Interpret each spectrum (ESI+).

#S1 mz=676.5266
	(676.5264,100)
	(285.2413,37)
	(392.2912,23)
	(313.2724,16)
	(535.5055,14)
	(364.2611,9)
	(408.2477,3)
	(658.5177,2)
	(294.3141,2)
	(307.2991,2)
Likely formula C37H74NO7P ([M+H]+, ion C37H75NO7P+). Class: Glycerophospholipids. (p = 1.00). Retention time: 7.2 min.
Peak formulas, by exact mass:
285.2413 C17H33O3+
294.3141 C20H40N+
307.2991 C21H39O+
313.2724 C19H37O3+
392.2912 C20H43NO4P+
535.5055 C35H67O3+
658.5177 C37H73NO6P+
676.5264 C37H75NO7P+ (precursor)

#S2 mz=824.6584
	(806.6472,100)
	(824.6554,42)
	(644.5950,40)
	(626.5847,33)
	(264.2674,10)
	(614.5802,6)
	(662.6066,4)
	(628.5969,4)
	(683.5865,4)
Likely formula C48H89NO9 ([M+H]+, ion C48H90NO9+). Class: Sphingolipids. (p = 0.99). Retention time: 7.4 min.
Peak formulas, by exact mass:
264.2674 C18H34N+
626.5847 C42H76NO2+
644.5950 C42H78NO3+
662.6066 C42H80NO4+
806.6472 C48H88NO8+
824.6554 C48H90NO9+ (precursor)

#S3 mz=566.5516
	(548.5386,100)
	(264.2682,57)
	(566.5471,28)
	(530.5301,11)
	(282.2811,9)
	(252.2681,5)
Cer 18:1;O2/18:0, C36H71NO3, [M+H]+; ceramide by its class-specific fragments. Retention time: 6.8 min.
Peak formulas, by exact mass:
252.2681 C17H34N+
264.2682 C18H34N+
530.5301 C36H68NO+
548.5386 C36H70NO2+
566.5471 C36H72NO3+ (precursor)

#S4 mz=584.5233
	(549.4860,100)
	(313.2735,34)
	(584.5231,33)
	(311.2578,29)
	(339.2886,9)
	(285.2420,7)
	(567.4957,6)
Lipid: DG 16:0_16:1 (C35H66O5, [M+NH4]+). Chain lengths come from the fragments; sn-positions and double-bond positions are open. Retention time: 7.5 min.
Peak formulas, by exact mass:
285.2420 C17H33O3+
311.2578 C19H35O3+
313.2735 C19H37O3+
339.2886 C21H39O3+
549.4860 C35H65O4+
567.4957 C35H67O5+
584.5231 C35H70NO5+ (precursor)

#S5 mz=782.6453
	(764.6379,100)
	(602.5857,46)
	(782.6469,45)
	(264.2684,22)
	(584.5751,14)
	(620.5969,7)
Likely formula C46H87NO8 ([M+H]+, ion C46H88NO8+). Class: Sphingolipids. (p = 0.94). Retention time: 7.4 min.
Peak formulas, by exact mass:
264.2684 C18H34N+
584.5751 C40H74NO+
602.5857 C40H76NO2+
620.5969 C40H78NO3+
764.6379 C46H86NO7+
782.6469 C46H88NO8+ (precursor)

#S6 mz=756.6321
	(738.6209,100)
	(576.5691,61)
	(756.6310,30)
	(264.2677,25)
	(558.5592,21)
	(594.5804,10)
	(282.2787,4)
Likely formula C44H85NO8 ([M+H]+, ion C44H86NO8+). Class: Sphingolipids. (p = 0.97). Retention time: 7.4 min.
Peak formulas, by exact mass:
264.2677 C18H34N+
282.2787 C18H36NO+
558.5592 C38H72NO+
576.5691 C38H74NO2+
594.5804 C38H76NO3+
738.6209 C44H84NO7+
756.6310 C44H86NO8+ (precursor)

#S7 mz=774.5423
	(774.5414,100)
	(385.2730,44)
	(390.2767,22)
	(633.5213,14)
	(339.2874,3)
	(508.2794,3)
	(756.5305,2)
Likely formula C45H76NO7P ([M+H]+, ion C45H77NO7P+). Class: Glycerophospholipids. (p = 1.00). Retention time: 6.8 min.
Peak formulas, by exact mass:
339.2874 C21H39O3+
508.2794 C27H43NO6P+
756.5305 C45H75NO6P+
774.5414 C45H77NO7P+ (precursor)

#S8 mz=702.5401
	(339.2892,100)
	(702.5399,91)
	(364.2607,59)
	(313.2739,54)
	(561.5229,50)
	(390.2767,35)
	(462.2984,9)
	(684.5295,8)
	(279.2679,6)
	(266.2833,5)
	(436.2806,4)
Likely formula C39H76NO7P ([M+H]+, ion C39H77NO7P+). Class: Glycerophospholipids. (p = 1.00). Retention time: 7.1 min.
Peak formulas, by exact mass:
266.2833 C18H36N+
279.2679 C19H35O+
313.2739 C19H37O3+
339.2892 C21H39O3+
364.2607 C18H39NO4P+
390.2767 C20H41NO4P+
436.2806 C21H43NO6P+
462.2984 C23H45NO6P+
561.5229 C37H69O3+
684.5295 C39H75NO6P+
702.5399 C39H77NO7P+ (precursor)

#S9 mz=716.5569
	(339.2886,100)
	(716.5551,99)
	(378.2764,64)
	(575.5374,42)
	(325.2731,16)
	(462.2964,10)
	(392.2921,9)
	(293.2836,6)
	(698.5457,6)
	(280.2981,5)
Likely formula C40H78NO7P ([M+H]+, ion C40H79NO7P+). Class: Glycerophospholipids. (p = 1.00). Retention time: 7.5 min.
Peak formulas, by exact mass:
280.2981 C19H38N+
293.2836 C20H37O+
325.2731 C20H37O3+
339.2886 C21H39O3+
378.2764 C19H41NO4P+
462.2964 C23H45NO6P+
575.5374 C38H71O3+
698.5457 C40H77NO6P+
716.5551 C40H79NO7P+ (precursor)

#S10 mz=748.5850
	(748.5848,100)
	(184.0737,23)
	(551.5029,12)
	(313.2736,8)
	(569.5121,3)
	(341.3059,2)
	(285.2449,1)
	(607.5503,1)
Level 3: PC 33:0 | C41H82NO8P | [M+H]+. Sum composition; the individual chains are not resolved. Retention time: 7.1 min.
Peak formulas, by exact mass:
184.0737 C5H15NO4P+
313.2736 C19H37O3+
341.3059 C21H41O3+
551.5029 C35H67O4+
569.5121 C35H69O5+
748.5848 C41H83NO8P+ (precursor)

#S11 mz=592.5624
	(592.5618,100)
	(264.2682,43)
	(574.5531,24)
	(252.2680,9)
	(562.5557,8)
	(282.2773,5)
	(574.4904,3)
Level 3: Cer 18:1;O2/20:1 | C38H73NO3 | [M+H]+. Double-bond positions are not determined. Retention time: 7.2 min.
Peak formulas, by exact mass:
252.2680 C17H34N+
264.2682 C18H34N+
282.2773 C18H36NO+
562.5557 C37H72NO2+
574.5531 C38H72NO2+
592.5618 C38H74NO3+ (precursor)

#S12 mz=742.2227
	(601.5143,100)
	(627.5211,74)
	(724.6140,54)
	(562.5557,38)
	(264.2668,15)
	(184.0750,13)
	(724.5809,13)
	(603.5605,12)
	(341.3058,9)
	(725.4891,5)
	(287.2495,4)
No annotation. Retention time: 7.0 min.

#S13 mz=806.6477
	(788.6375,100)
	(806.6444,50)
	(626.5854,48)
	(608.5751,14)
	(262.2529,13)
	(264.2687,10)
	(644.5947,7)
Likely formula C48H87NO8 ([M+H]+, ion C48H88NO8+). Class: Sphingolipids. (p = 0.99). Retention time: 7.2 min.
Peak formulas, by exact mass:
262.2529 C18H32N+
264.2687 C18H34N+
608.5751 C42H74NO+
626.5854 C42H76NO2+
788.6375 C48H86NO7+
806.6444 C48H88NO8+ (precursor)

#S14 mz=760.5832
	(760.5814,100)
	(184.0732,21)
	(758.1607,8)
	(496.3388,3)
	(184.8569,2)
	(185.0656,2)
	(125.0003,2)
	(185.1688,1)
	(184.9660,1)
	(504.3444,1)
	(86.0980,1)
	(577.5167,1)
phosphatidylcholine; PC 34:1; C42H82NO8P; [M+H]+. Retention time: 6.8 min.
Peak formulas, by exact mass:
125.0003 C2H6O4P+
184.0732 C5H15NO4P+
496.3388 C24H51NO7P+
504.3444 C26H51NO6P+
577.5167 C37H69O4+
760.5814 C42H83NO8P+ (precursor)

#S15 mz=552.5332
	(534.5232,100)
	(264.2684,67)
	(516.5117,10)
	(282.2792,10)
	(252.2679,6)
Level 3: Cer 18:1;O2/17:0 | C35H69NO3 | [M+H]+. Double-bond positions are not determined. Retention time: 7.1 min.
Peak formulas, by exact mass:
252.2679 C17H34N+
264.2684 C18H34N+
282.2792 C18H36NO+
516.5117 C35H66NO+
534.5232 C35H68NO2+

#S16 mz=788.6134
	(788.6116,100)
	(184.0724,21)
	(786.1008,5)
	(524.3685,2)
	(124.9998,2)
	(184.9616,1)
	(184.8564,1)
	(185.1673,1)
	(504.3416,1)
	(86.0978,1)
PC 36:1, C44H86NO8P, [M+H]+; phosphatidylcholine by its class-specific fragments. Sum composition; the individual chains are not resolved. Retention time: 7.4 min.
Peak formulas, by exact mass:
124.9998 C2H6O4P+
184.0724 C5H15NO4P+
504.3416 C26H51NO6P+
524.3685 C26H55NO7P+
788.6116 C44H87NO8P+ (precursor)

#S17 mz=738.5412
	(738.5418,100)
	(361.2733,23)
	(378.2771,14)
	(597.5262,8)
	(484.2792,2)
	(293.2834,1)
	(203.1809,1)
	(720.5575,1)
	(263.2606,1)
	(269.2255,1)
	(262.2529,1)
Likely formula C42H76NO7P ([M+H]+, ion C42H77NO7P+). Class: Glycerophospholipids. (p = 0.98). Retention time: 7.0 min.
Peak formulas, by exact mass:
262.2529 C18H32N+
269.2255 C20H29+
293.2834 C20H37O+
361.2733 C23H37O3+
484.2792 C25H43NO6P+
597.5262 C40H69O3+
738.5418 C42H77NO7P+ (precursor)

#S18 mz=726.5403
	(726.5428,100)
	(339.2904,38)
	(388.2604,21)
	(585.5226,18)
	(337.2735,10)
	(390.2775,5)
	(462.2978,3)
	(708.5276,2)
Likely formula C41H76NO7P ([M+H]+, ion C41H77NO7P+). Class: Glycerophospholipids. (p = 0.98). Retention time: 6.8 min.
Peak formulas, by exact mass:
337.2735 C21H37O3+
339.2904 C21H39O3+
388.2604 C20H39NO4P+
462.2978 C23H45NO6P+
585.5226 C39H69O3+
708.5276 C41H75NO6P+
726.5428 C41H77NO7P+ (precursor)

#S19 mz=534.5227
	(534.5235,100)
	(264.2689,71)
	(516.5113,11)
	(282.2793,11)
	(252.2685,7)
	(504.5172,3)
The ion is C35H68NO2+. Class: Sphingolipids. (p = 1.00). Retention time: 7.1 min.
Peak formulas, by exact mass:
252.2685 C17H34N+
264.2689 C18H34N+
282.2793 C18H36NO+
516.5113 C35H66NO+
534.5235 C35H68NO2+ (precursor)

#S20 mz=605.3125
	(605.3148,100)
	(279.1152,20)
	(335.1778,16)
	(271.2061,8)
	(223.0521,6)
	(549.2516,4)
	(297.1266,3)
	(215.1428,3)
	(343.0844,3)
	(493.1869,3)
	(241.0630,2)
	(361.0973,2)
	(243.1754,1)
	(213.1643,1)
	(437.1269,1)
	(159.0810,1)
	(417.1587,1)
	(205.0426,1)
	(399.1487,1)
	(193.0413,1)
C33H50O6P2, [M+H]+: Bis (2,4-di-tert-butylphenyl) pentaerythritol diphosphite or an isomer (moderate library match). CC(C)(C)c1ccc(OP2OCC3(CO2)COP(Oc2ccc(C(C)(C)C)cc2C(C)(C)C)OC3)c(C(C)(C)C)c1. Retention time: 7.3 min.
Peak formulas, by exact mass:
159.0810 C11H11O+
213.1643 C16H21+
215.1428 C15H19O+
223.0521 C11H12O3P+
243.1754 C17H23O+
271.2061 C19H27O+
335.1778 C19H28O3P+
605.3148 C33H51O6P2+ (precursor)

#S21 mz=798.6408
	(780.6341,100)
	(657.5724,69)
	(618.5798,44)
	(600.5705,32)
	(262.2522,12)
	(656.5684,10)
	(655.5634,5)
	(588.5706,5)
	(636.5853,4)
Likely formula C46H87NO9 ([M+H]+, ion C46H88NO9+). Class: Sphingolipids. (p = 0.97). Retention time: 7.4 min.
Peak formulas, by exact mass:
262.2522 C18H32N+
588.5706 C39H74NO2+
600.5705 C40H74NO2+
618.5798 C40H76NO3+
655.5634 C43H75O4+
780.6341 C46H86NO8+

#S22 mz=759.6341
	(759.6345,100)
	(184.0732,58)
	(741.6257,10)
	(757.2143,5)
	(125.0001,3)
Lipid: SM 38:1;O2 (C43H87N2O6P, [M+H]+). Retention time: 7.3 min.
Peak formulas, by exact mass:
125.0001 C2H6O4P+
184.0732 C5H15NO4P+
741.6257 C43H86N2O5P+
759.6345 C43H88N2O6P+ (precursor)

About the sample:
Sample origin: Mus musculus
Study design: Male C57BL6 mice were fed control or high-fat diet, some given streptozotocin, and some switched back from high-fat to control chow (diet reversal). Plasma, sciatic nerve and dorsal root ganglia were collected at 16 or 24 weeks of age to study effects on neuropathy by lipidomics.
Strain: C57BL/6
Material: sciatic nerve
Treatment: high-fat diet
Time: 16 weeks of age
Project: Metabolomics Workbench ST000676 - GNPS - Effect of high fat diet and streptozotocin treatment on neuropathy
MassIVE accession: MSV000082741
